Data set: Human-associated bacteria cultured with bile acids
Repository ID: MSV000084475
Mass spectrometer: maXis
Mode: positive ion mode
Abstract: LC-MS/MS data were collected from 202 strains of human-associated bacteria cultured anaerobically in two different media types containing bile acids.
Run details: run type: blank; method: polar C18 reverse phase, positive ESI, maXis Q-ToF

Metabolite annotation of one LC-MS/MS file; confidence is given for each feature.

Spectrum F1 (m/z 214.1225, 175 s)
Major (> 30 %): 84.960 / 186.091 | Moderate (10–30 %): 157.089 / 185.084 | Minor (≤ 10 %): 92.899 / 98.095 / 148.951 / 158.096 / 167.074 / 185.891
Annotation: Likely formula C14H15NO ([M+H]+, ion C14H16NO+). (p = 0.95).
Fragment ions: 186.091 C12H12NO+ loss of C2H4; 185.084 C12H11NO+•; 158.096 C11H12N+ loss of C3H4O; 157.089 C11H11N+•

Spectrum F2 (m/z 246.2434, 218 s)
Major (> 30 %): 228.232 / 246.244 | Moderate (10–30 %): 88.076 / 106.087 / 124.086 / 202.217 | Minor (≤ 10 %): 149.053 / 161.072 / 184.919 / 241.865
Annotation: Ion formula C14H32NO2+; adduct and structure open. (p = 0.98).
Ranked candidates for C14H28O2 [M+NH4]+: Myristic acid, CCCCCCCCCCCCCC(=O)O: 0.30; something else: 0.70
Fragment ions: 246.244 C14H32NO2+ precursor; 228.232 C14H30NO+ loss of H2O; 202.217 C12H28NO+ loss of C2H4O; 106.087 C4H12NO2+; 88.076 C4H10NO+

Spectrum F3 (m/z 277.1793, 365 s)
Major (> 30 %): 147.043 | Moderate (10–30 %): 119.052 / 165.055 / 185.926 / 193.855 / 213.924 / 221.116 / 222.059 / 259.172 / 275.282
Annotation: Ion formula C17H25O3+; adduct and structure open. Likely class: Cinnamic acids and derivatives. (p = 0.98).
Fragment ions: 221.116 C13H17O3+ loss of C4H8; 165.055 C9H9O3+; 147.043 C9H7O2+

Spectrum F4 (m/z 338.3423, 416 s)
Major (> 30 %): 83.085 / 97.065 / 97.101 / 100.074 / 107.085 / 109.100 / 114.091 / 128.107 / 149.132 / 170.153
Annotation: Ion formula C22H44NO+; adduct and structure open. (p = 0.98).
Fragment ions: 170.153 C10H20NO+; 149.132 C11H17+; 128.107 C7H14NO+; 114.091 C6H12NO+; 109.100 C8H13+; 107.085 C8H11+; 97.101 C7H13+; 97.065 C6H9O+; 83.085 C6H11+
